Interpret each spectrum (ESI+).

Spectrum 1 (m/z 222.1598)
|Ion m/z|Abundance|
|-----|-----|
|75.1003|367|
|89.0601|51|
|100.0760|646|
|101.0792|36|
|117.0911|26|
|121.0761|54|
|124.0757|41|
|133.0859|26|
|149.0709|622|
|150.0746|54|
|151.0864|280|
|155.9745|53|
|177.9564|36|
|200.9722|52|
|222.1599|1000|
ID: C12H20N3O+; most likely C12H19N3O as [M+H]+. No structure assigned. Observed at 1.9 min.
Structure candidates for C12H19N3O [M+H]+, most likely first: 3-(3-amino-4-methylphenyl)-1,1-diethylurea, CCN(CC)C(=O)Nc1ccc(C)c(N)c1 (12%); 3-(3-amino-2-methylphenyl)-1,1-diethylurea, CCN(CC)C(=O)Nc1cccc(N)c1C (11%); 3-(5-amino-2-methylphenyl)-1,1-diethylurea, CCN(CC)C(=O)Nc1cc(N)ccc1C (8%); not listed (69%)
Peak formulas, by exact mass: 100.0760 = C5H10NO+; 121.0761 = C7H9N2+; 124.0757 = C7H10NO+; 149.0709 = C8H9N2O+; 151.0864 = C8H11N2O+; 222.1599 = C12H20N3O+ precursor

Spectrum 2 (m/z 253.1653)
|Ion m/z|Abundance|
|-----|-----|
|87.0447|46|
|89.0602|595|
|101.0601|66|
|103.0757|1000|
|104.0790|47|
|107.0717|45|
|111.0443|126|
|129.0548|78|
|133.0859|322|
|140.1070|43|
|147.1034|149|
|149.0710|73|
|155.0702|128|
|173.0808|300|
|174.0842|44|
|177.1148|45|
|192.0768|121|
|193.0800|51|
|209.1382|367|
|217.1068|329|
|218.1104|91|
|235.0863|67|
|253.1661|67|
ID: C11H25O6+; most likely C11H24O6 as [M+H]+. No structure assigned. Observed at 2.0 min.
Structure candidates for C11H24O6 [M+H]+, most likely first: 2,5,8,11,14-Pentaoxahexadecan-16-ol, COCCOCCOCCOCCOCCO (19%); not listed (81%)
Peak formulas, by exact mass: 87.0447 = C4H7O2+; 89.0602 = C4H9O2+; 101.0601 = C5H9O2+; 103.0757 = C5H11O2+; 107.0717 = C4H11O3+; 111.0443 = C6H7O2+; 129.0548 = C6H9O3+; 147.1034 = C7H15O3+; 173.0808 = C8H13O4+; 209.1382 = C9H21O5+; 253.1661 = C11H25O6+ precursor

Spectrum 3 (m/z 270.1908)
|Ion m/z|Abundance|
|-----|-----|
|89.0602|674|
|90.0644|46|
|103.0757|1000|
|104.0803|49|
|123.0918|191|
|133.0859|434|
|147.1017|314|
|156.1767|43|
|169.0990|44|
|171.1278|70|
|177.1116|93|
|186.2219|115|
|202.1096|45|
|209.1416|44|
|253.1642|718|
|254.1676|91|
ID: [M+NH4]+ of C11H24O6: 2,5,8,11,14-Pentaoxahexadecan-16-ol, COCCOCCOCCOCCOCCO. Observed at 2.0 min.
Structure candidates for C11H24O6 [M+NH4]+, most likely first: 2,5,8,11,14-Pentaoxahexadecan-16-ol, COCCOCCOCCOCCOCCO (93%); not listed (7%)
Peak formulas, by exact mass: 89.0602 = C4H9O2+; 103.0757 = C5H11O2+; 147.1017 = C7H15O3+; 156.1767 = C10H22N+; 177.1116 = C8H17O4+; 253.1642 = C11H25O6+

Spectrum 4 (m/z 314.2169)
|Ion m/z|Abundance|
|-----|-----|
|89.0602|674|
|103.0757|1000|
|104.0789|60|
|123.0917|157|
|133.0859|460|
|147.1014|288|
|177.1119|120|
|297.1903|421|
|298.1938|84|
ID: C13H32NO7+; most likely C13H28O7 as [M+NH4]+. No structure assigned. Observed at 2.0 min.
Structure candidates for C13H28O7 [M+NH4]+, most likely first: hexaethylene glycol monomethyl ether, COCCOCCOCCOCCOCCOCCO (50%); not listed (50%)
Peak formulas, by exact mass: 89.0602 = C4H9O2+; 103.0757 = C5H11O2+; 147.1014 = C7H15O3+; 297.1903 = C13H29O7+

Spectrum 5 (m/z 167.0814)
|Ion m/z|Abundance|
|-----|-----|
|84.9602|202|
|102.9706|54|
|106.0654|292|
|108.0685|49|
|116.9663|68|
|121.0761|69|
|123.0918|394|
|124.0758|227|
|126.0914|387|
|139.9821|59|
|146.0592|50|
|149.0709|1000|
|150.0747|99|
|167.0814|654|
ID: C8H11N2O2+; most likely C8H10N2O2 as [M+H]+. No structure assigned. Observed at 2.0 min.
Peak formulas, by exact mass: 106.0654 = C7H8N+; 121.0761 = C7H9N2+; 123.0918 = C7H11N2+; 124.0758 = C7H10NO+; 149.0709 = C8H9N2O+; 167.0814 = C8H11N2O2+ precursor

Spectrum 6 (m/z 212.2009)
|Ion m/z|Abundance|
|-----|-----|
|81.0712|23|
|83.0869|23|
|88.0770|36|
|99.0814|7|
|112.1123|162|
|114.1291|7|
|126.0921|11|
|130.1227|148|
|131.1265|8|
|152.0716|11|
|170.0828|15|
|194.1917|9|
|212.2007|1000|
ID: C13H26NO+; most likely C13H25NO as [M+H]+. No structure assigned. Observed at 2.0 min.
Structure candidates for C13H25NO [M+H]+, most likely first: N-cyclohexyl-N-methylcyclohexanamine oxide, C[N+]([O-])(C1CCCCC1)C1CCCCC1 (in silico) (9%); 2-[cyclohexyl(methyl)amino]cyclohexan-1-ol, CN(C1CCCCC1)C1CCCCC1O (7%); not listed (84%)
Peak formulas, by exact mass: 81.0712 = C6H9+; 83.0869 = C6H11+; 88.0770 = C4H10NO+; 99.0814 = C6H11O+; 112.1123 = C7H14N+; 114.1291 = C7H16N+; 126.0921 = C7H12NO+; 130.1227 = C7H16NO+; 194.1917 = C13H24N+; 212.2007 = C13H26NO+ precursor

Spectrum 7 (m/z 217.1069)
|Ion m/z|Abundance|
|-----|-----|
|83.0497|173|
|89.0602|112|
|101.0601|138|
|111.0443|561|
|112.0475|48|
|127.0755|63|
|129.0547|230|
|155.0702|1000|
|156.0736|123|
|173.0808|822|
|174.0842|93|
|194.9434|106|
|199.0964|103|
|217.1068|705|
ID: Ion formula C10H17O5+; adduct and structure open. Observed at 2.0 min.
Peak formulas, by exact mass: 83.0497 = C5H7O+; 89.0602 = C4H9O2+; 101.0601 = C5H9O2+; 111.0443 = C6H7O2+; 127.0755 = C7H11O2+; 129.0547 = C6H9O3+; 173.0808 = C8H13O4+; 199.0964 = C10H15O4+; 217.1068 = C10H17O5+ precursor

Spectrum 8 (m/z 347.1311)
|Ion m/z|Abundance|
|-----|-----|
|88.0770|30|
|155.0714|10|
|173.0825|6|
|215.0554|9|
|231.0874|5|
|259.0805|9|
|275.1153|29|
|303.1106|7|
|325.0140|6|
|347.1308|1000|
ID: Unknown. Observed at 2.0 min.

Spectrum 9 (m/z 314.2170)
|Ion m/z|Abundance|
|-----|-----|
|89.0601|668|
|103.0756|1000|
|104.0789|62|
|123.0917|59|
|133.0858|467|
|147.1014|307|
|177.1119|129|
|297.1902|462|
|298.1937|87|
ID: C13H32NO7+; most likely C13H28O7 as [M+NH4]+. No structure assigned. Observed at 2.1 min.
Structure candidates for C13H28O7 [M+NH4]+, most likely first: hexaethylene glycol monomethyl ether, COCCOCCOCCOCCOCCOCCO (50%); not listed (50%)
Peak formulas, by exact mass: 89.0601 = C4H9O2+; 103.0756 = C5H11O2+; 147.1014 = C7H15O3+; 297.1902 = C13H29O7+

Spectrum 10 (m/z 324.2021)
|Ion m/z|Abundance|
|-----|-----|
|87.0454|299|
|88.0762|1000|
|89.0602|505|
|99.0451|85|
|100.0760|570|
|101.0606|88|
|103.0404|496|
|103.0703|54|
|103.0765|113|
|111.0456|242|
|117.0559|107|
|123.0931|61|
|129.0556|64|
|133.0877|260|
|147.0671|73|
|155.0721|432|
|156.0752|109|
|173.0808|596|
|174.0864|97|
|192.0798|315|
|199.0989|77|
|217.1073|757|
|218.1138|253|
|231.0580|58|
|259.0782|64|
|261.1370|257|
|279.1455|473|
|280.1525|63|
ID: Ion formula C14H30NO7+; adduct and structure open. Observed at 2.1 min.
Peak formulas, by exact mass: 87.0454 = C4H7O2+; 89.0602 = C4H9O2+; 99.0451 = C5H7O2+; 101.0606 = C5H9O2+; 103.0404 = C4H7O3+; 103.0765 = C5H11O2+; 111.0456 = C6H7O2+; 117.0559 = C5H9O3+; 129.0556 = C6H9O3+; 147.0671 = C6H11O4+; 173.0808 = C8H13O4+; 261.1370 = C12H21O6+; 279.1455 = C12H23O7+

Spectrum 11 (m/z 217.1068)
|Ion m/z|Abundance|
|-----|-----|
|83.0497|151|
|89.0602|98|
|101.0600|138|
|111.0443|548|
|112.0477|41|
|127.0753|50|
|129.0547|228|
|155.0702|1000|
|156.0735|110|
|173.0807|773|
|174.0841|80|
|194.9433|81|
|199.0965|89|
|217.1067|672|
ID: Ion formula C10H17O5+; adduct and structure open. May be an in-source fragment. Observed at 2.1 min.
Peak formulas, by exact mass: 83.0497 = C5H7O+; 89.0602 = C4H9O2+; 101.0600 = C5H9O2+; 111.0443 = C6H7O2+; 127.0753 = C7H11O2+; 129.0547 = C6H9O3+; 173.0807 = C8H13O4+; 199.0965 = C10H15O4+; 217.1067 = C10H17O5+ precursor

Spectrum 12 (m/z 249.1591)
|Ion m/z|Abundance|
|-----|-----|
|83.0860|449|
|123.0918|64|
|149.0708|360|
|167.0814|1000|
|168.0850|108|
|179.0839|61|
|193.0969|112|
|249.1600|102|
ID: C14H21N2O2+; most likely C14H20N2O2 as [M+H]+. No structure assigned. Observed at 2.1 min.
Peak formulas, by exact mass: 83.0860 = C6H11+; 123.0918 = C7H11N2+; 149.0708 = C8H9N2O+; 167.0814 = C8H11N2O2+; 179.0839 = C9H11N2O2+; 193.0969 = C10H13N2O2+; 249.1600 = C14H21N2O2+ precursor

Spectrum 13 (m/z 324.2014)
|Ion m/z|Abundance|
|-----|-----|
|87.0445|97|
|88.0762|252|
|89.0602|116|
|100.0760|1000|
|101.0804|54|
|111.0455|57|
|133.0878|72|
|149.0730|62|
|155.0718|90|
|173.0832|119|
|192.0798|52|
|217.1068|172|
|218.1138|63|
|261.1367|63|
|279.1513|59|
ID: Ion formula C14H30NO7+; adduct and structure open. Observed at 2.2 min.
Peak formulas, by exact mass: 87.0445 = C4H7O2+; 89.0602 = C4H9O2+; 111.0455 = C6H7O2+; 261.1367 = C12H21O6+

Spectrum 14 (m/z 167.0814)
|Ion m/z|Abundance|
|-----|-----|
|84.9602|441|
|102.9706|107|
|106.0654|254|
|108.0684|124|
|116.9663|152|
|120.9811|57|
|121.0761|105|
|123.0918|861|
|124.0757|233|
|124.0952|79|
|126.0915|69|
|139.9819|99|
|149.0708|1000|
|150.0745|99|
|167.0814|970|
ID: C8H11N2O2+; most likely C8H10N2O2 as [M+H]+. No structure assigned. Observed at 2.2 min.
Peak formulas, by exact mass: 106.0654 = C7H8N+; 121.0761 = C7H9N2+; 123.0918 = C7H11N2+; 124.0757 = C7H10NO+; 149.0708 = C8H9N2O+; 167.0814 = C8H11N2O2+ precursor

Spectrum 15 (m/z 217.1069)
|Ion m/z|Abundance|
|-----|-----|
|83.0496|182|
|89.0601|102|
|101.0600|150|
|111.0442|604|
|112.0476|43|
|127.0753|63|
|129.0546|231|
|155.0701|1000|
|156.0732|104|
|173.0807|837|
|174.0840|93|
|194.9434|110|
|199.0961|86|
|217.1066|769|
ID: Ion formula C10H17O5+; adduct and structure open. May be an in-source fragment. Observed at 2.2 min.
Peak formulas, by exact mass: 83.0496 = C5H7O+; 89.0601 = C4H9O2+; 101.0600 = C5H9O2+; 111.0442 = C6H7O2+; 127.0753 = C7H11O2+; 129.0546 = C6H9O3+; 173.0807 = C8H13O4+; 199.0961 = C10H15O4+; 217.1066 = C10H17O5+ precursor

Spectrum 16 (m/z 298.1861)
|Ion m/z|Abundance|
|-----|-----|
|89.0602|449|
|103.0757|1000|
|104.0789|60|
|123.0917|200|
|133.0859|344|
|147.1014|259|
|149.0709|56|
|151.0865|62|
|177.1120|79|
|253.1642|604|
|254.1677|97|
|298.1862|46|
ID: C12H28NO7+; most likely C12H24O7 as [M+NH4]+. No structure assigned. Observed at 2.3 min.
Structure candidates for C12H24O7 [M+NH4]+, most likely first: COCCOCCOCCOCCOCCOC=O (17%); not listed (83%)
Peak formulas, by exact mass: 89.0602 = C4H9O2+; 103.0757 = C5H11O2+; 147.1014 = C7H15O3+; 177.1120 = C8H17O4+; 253.1642 = C11H25O6+; 298.1862 = C12H28NO7+ precursor

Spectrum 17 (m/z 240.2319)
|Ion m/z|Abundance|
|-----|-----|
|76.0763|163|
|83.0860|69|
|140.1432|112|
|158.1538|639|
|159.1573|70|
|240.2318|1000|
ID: C15H30NO+; most likely C15H29NO as [M+H]+. No structure assigned. Class: Organonitrogen compounds. Observed at 2.3 min.
Structure candidates for C15H29NO [M+H]+, most likely first: N-(2-cyclohexyloxypropyl)cyclohexanamine, CC(CNC1CCCCC1)OC1CCCCC1 (7%); 1-(dicyclohexylamino)propan-2-ol, CC(O)CN(C1CCCCC1)C1CCCCC1 (6%); N-(2-cyclohexyloxyethyl)-N-methylcyclohexanamine, CN(CCOC1CCCCC1)C1CCCCC1 (6%); not listed (81%)
Peak formulas, by exact mass: 76.0763 = C3H10NO+; 83.0860 = C6H11+; 140.1432 = C9H18N+; 158.1538 = C9H20NO+; 240.2318 = C15H30NO+ precursor

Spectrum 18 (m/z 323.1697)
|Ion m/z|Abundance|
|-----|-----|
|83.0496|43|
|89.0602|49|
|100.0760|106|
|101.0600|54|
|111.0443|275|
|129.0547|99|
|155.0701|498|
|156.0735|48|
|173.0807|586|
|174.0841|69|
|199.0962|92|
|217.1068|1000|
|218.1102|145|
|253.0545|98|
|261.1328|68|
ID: Ion formula C14H27O8+; adduct and structure open. Observed at 2.3 min.
Peak formulas, by exact mass: 83.0496 = C5H7O+; 89.0602 = C4H9O2+; 101.0600 = C5H9O2+; 111.0443 = C6H7O2+; 129.0547 = C6H9O3+; 173.0807 = C8H13O4+; 217.1068 = C10H17O5+; 261.1328 = C12H21O6+

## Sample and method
Sample origin: Homo sapiens
Mass spectrometer: Q Exactive
Study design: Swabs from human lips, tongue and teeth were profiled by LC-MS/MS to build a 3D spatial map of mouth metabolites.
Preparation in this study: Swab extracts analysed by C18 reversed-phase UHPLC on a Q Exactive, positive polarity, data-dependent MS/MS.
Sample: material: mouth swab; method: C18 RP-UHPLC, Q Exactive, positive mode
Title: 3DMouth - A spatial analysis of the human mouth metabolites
Tags: Human, Swab, Mouth, Teeth
